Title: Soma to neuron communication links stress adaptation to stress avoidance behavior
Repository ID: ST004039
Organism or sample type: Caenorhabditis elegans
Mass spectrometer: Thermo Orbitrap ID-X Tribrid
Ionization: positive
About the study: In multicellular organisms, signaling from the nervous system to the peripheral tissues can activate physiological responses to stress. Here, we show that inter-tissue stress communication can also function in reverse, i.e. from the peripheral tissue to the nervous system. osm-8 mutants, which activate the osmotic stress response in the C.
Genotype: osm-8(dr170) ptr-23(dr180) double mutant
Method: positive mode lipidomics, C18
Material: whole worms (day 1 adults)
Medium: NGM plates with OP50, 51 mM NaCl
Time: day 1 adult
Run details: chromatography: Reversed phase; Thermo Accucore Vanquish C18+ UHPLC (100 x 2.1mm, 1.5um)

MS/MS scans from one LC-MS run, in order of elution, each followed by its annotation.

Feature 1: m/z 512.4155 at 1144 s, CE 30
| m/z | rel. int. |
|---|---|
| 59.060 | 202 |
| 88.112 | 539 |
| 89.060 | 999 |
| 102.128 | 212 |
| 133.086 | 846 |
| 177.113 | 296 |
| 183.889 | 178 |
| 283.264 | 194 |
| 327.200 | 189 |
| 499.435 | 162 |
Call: The ion is C26H58NO8+. Likely class: Organooxygen compounds. Estimated probability 0.99.
Fragment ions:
- 327.200 C14H31O8+
- 133.086 C6H13O3+
- 89.060 C4H9O2+

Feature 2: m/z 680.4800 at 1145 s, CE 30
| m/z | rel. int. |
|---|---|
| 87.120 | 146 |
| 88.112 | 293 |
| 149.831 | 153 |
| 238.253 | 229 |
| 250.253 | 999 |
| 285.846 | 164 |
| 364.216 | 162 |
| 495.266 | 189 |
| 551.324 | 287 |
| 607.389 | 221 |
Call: The ion is C42H67NO4P+. This ion alone may not settle the call. Estimated probability 0.97.
Fragment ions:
- 607.389 C38H56O4P+ loss of C4H11N
- 495.266 C30H40O4P+
- 364.216 C21H33O3P+•
- 250.253 C17H32N+
- 238.253 C16H32N+

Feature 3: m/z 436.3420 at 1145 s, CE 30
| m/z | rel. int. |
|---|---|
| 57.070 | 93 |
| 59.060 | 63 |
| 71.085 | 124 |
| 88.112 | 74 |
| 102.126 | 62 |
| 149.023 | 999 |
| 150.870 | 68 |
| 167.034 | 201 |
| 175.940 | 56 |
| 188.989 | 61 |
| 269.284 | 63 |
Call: Likely formula C26H42O4 ([M+NH4]+, ion C26H46NO4+). Likely class: Benzene and substituted derivatives. Estimated probability 0.90.
Fragment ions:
- 269.284 C18H37O+
- 167.034 C8H7O4+
- 149.023 C8H5O3+
- 71.085 C5H11+
- 57.070 C4H9+
Ranked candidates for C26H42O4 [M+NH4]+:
- Dinonyl phthalate, CCCCCCCCCOC(=O)c1ccccc1C(=O)OCCCCCCCCC (11%)
- Octyl decyl phthalate, CCCCCCCCCCOC(=O)c1ccccc1C(=O)OCCCCCCCC (5%)
- 1-O-heptyl 2-O-undecyl benzene-1,2-dicarboxylate, CCCCCCCCCCCOC(=O)c1ccccc1C(=O)OCCCCCCC (4%)
- bis(2-ethylheptyl) benzene-1,2-dicarboxylate, CCCCCC(CC)COC(=O)c1ccccc1C(=O)OCC(CC)CCCCC (3%)
- not listed (77%)

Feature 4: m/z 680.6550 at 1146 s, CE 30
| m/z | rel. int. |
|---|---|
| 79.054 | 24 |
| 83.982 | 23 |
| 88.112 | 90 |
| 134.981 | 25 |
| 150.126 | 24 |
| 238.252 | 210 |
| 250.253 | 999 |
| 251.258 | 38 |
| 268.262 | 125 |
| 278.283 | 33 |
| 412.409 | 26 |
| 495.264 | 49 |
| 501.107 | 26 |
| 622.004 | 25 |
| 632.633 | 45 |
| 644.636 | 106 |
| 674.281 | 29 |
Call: Likely formula C43H85NO4 ([M+H]+, ion C43H86NO4+). Likely class: Sphingolipids. Estimated probability 0.99.
Fragment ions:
- 632.633 C42H82NO2+ loss of CH4O2
- 268.262 C17H34NO+
- 250.253 C17H32N+
- 238.252 C16H32N+
- 88.112 C5H14N+

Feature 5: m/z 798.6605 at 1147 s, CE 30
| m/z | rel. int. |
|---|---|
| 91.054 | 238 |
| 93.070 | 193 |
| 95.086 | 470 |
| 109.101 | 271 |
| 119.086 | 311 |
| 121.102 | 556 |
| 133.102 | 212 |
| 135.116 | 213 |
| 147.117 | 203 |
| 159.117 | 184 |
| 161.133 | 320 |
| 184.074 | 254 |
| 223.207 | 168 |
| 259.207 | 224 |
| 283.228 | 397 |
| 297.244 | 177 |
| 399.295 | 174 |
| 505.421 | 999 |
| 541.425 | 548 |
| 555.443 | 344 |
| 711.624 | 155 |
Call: Lipid: TG 47:6 (C50H84O6, [M+NH4]+).
Fragment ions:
- 541.425 C35H57O4+
- 297.244 C21H31N+•
- 161.133 C12H17+
- 159.117 C12H15+
- 147.117 C11H15+
- 135.116 C10H15+
- 133.102 C10H13+
- 121.102 C9H13+
- 119.086 C9H11+
- 109.101 C8H13+
- 95.086 C7H11+
- 93.070 C7H9+
- 91.054 C7H7+

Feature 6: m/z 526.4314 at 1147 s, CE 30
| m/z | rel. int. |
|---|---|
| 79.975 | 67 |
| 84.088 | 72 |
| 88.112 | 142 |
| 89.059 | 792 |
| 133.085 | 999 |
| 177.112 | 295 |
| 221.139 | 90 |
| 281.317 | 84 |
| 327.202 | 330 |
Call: Likely formula C27H56O8 ([M+NH4]+, ion C27H60NO8+). Likely class: Organooxygen compounds. Estimated probability 0.97.
Fragment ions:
- 327.202 C14H31O8+
Ranked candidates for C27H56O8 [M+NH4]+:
- CCCCCCCCCCCCCOCCOCCOCCOCCOCCOCCOCCO (19%)
- CCCCCCCCCCCC(C)OCCOCCOCCOCCOCCOCCOCCO (in silico) (10%)
- not listed (71%)

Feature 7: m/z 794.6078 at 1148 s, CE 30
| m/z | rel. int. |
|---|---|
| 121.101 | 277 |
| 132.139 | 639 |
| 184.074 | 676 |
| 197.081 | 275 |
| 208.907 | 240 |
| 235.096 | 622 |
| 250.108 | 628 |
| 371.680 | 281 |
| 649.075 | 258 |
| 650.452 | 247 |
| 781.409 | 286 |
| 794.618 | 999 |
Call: Lipid: PC O-38:5 (C46H84NO7P, [M+H]+).
Fragment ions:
- 650.452 C37H65NO6P+
- 250.108 C13H16NO4+
- 235.096 C13H15O4+
- 197.081 C10H13O4+
- 184.074 C5H15NO4P+
- 132.139 C7H18NO+
- 121.101 C9H13+

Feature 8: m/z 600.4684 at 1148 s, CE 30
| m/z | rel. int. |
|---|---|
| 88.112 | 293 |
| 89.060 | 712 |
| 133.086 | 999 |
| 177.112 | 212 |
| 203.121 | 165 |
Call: The ion is C30H66NO10+. Estimated probability 0.95.
Fragment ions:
- 177.112 C8H17O4+
- 133.086 C6H13O3+
- 89.060 C4H9O2+

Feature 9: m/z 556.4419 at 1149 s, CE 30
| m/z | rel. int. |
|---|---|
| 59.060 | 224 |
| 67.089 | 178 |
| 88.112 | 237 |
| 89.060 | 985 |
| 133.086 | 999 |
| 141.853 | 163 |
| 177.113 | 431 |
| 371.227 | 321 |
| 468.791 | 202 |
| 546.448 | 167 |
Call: The ion is C28H62NO9+. Likely class: Organooxygen compounds. Estimated probability 1.00.
Fragment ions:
- 371.227 C16H35O9+
- 177.113 C8H17O4+
- 133.086 C6H13O3+
- 89.060 C4H9O2+

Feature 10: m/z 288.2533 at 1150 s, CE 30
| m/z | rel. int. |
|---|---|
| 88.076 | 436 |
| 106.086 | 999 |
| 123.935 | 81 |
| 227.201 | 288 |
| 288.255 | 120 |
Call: [M+H]+ of C16H33NO3: Lauryl diethanolamide, CCCCCCCCCCCC(=O)N(CCO)CCO, or an isomer much like it. Likely class: Fatty Acyls. Estimated probability 0.99.
Fragment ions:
- 288.255 C16H34NO3+ precursor
- 227.201 C14H27O2+ loss of C2H7NO
- 106.086 C4H12NO2+
- 88.076 C4H10NO+
Ranked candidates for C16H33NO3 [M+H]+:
- Lauryl diethanolamide, CCCCCCCCCCCC(=O)N(CCO)CCO (16%)
- not listed (84%)

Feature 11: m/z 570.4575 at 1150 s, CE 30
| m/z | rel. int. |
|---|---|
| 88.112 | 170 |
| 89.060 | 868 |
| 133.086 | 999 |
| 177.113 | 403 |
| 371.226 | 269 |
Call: Likely formula C29H60O9 ([M+NH4]+, ion C29H64NO9+). Likely class: Organooxygen compounds. Estimated probability 0.95.
Fragment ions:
- 371.226 C16H35O9+
- 177.113 C8H17O4+
- 133.086 C6H13O3+
- 89.060 C4H9O2+
Ranked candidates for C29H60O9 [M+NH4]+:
- CCCCCCCCCCCC(C)OCCOCCOCCOCCOCCOCCOCCOCCO (26%)
- CCCCCCCCCCCCCOCCOCCOCCOCCOCCOCCOCCOCCO (14%)
- CCCCCCCCCCC(CC)OCCOCCOCCOCCOCCOCCOCCOCCO (in silico) (4%)
- CCCCCCC(CCCCCC)OCCOCCOCCOCCOCCOCCOCCOCCO (in silico) (3%)
- not listed (53%)

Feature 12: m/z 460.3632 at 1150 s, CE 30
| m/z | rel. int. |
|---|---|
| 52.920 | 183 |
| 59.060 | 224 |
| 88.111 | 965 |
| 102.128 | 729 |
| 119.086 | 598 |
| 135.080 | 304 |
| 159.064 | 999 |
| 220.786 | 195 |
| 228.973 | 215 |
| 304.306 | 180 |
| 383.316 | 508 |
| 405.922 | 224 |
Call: The ion is C25H50NO6+. Estimated probability 0.96.
Fragment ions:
- 383.316 C23H43O4+ loss of C2H7NO2
- 159.064 C7H11O4+
- 135.080 C9H11O+
- 119.086 C9H11+

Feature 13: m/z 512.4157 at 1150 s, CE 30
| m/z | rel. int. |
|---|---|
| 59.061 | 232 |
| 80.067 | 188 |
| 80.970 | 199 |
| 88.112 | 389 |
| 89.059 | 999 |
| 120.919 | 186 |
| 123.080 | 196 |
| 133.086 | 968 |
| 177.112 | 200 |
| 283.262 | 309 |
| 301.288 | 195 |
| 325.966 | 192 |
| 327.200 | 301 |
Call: The ion is C26H58NO8+. Likely class: Organooxygen compounds. Estimated probability 0.99.
Fragment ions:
- 327.200 C14H31O8+
- 177.112 C8H17O4+
- 133.086 C6H13O3+
- 123.080 C8H11O+
- 89.059 C4H9O2+

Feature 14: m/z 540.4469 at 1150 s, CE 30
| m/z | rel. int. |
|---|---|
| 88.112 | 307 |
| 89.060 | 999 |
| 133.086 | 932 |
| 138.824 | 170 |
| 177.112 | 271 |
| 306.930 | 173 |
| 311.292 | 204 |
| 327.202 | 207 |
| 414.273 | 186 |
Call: The ion is C28H62NO8+. Likely class: Organooxygen compounds. Estimated probability 0.98.

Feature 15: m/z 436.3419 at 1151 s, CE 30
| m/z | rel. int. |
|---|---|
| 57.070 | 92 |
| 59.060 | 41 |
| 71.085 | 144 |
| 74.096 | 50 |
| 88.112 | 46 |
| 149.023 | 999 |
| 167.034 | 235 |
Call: Likely formula C26H42O4 ([M+NH4]+, ion C26H46NO4+). Likely class: Benzene and substituted derivatives. Estimated probability 0.97.
Fragment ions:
- 167.034 C8H7O4+
- 149.023 C8H5O3+
- 71.085 C5H11+
- 57.070 C4H9+

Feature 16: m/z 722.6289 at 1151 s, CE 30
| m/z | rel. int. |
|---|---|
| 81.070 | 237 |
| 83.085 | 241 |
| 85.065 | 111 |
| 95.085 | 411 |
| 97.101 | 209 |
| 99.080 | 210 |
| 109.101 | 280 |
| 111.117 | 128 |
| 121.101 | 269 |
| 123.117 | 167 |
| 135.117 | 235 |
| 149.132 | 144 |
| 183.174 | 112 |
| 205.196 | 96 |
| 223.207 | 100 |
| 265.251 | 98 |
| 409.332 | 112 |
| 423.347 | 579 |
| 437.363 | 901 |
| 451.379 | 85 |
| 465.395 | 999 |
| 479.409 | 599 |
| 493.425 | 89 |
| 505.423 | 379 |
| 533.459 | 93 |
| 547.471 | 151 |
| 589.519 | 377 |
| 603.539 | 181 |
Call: [M+NH4]+ of TG 41:2, C44H80O6 (rule-based lipid annotation).
Fragment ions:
- 589.519 C38H69O4+
- 547.471 C35H63O4+
- 505.423 C32H57O4+
- 493.425 C31H57O4+
- 479.409 C30H55O4+
- 437.363 C27H49O4+
- 423.347 C26H47O4+
- 183.174 C12H23O+
- 149.132 C11H17+
- 135.117 C10H15+
- 123.117 C9H15+
- 121.101 C9H13+
- 111.117 C8H15+
- 109.101 C8H13+
- 99.080 C6H11O+
- 97.101 C7H13+
- 95.085 C7H11+
- 85.065 C5H9O+
- 83.085 C6H11+
- 81.070 C6H9+

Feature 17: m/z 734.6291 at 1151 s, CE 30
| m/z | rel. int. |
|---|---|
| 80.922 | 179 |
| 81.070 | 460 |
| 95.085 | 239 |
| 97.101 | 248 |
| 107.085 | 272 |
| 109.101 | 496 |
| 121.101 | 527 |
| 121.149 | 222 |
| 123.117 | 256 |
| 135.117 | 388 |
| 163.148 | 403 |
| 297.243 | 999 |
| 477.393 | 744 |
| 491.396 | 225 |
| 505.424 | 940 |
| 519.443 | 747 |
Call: The ion is C45H84NO6+. Likely class: Glycerolipids. Estimated probability 0.99.
Fragment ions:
- 505.424 C32H57O4+
- 491.396 C30H53NO4+•
- 477.393 C30H53O4+
- 297.243 C18H33O3+
- 163.148 C12H19+
- 135.117 C10H15+
- 123.117 C9H15+
- 121.101 C9H13+
- 109.101 C8H13+
- 107.085 C8H11+
- 97.101 C7H13+
- 95.085 C7H11+
- 81.070 C6H9+

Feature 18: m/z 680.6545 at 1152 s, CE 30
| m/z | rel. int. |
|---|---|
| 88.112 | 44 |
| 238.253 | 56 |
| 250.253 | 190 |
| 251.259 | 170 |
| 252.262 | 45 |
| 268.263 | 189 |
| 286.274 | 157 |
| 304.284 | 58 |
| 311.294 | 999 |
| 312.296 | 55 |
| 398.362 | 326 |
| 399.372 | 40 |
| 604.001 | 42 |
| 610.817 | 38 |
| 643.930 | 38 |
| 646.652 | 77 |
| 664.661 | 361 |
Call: Ion formula probably C43H86NO4+. Estimated probability 0.60.
Fragment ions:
- 398.362 C24H48NO3+
- 311.294 C20H39O2+
- 304.284 C17H38NO3+
- 286.274 C17H36NO2+
- 268.263 C17H34NO+
- 250.253 C17H32N+
- 238.253 C16H32N+

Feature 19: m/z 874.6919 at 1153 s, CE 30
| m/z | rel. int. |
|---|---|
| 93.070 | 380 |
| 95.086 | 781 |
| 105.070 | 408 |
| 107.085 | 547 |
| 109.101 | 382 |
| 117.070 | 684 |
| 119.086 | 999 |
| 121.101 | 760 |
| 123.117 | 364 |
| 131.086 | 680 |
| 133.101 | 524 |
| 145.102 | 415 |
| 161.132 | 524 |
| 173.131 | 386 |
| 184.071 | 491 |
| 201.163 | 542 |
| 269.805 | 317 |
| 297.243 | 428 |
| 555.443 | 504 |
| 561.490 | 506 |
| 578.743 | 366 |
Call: The ion is best explained as C56H92NO6+.
Fragment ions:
- 561.490 C39H63NO+•
- 555.443 C39H57NO+•
- 201.163 C15H21+
- 161.132 C12H17+
- 133.101 C10H13+
- 131.086 C10H11+
- 123.117 C9H15+
- 121.101 C9H13+
- 119.086 C9H11+
- 117.070 C9H9+
- 109.101 C8H13+
- 107.085 C8H11+
- 105.070 C8H9+
- 95.086 C7H11+
- 93.070 C7H9+

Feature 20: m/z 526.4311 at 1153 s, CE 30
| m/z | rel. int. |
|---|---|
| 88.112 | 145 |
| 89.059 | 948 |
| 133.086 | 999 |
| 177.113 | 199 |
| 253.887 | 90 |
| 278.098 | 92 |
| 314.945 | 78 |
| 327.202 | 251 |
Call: Likely formula C27H56O8 ([M+NH4]+, ion C27H60NO8+). Likely class: Organooxygen compounds. Estimated probability 0.97.
Ranked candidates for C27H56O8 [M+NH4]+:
- CCCCCCCCCCCCCOCCOCCOCCOCCOCCOCCOCCO (19%)
- CCCCCCCCCCCC(C)OCCOCCOCCOCCOCCOCCOCCO (in silico) (10%)
- not listed (71%)

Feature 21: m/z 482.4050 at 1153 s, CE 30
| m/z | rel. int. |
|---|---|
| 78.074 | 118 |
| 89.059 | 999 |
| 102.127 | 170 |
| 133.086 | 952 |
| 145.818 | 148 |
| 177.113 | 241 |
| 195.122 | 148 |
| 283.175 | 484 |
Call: Likely formula C25H52O7 ([M+NH4]+, ion C25H56NO7+). Likely class: Organooxygen compounds. Estimated probability 0.92.
Fragment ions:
- 283.175 C12H27O7+
- 195.122 C8H19O5+
Ranked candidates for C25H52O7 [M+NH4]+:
- CCCCCCCCCCCCCOCCOCCOCCOCCOCCOCCO (28%)
- CCCCCCCCCCCC(C)OCCOCCOCCOCCOCCOCCO (in silico) (6%)
- not listed (66%)

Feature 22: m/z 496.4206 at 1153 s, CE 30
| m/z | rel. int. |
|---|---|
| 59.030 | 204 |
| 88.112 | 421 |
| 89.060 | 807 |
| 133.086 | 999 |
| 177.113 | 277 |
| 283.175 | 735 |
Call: The ion is C26H58NO7+. Estimated probability 0.92.
Fragment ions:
- 283.175 C12H27O7+
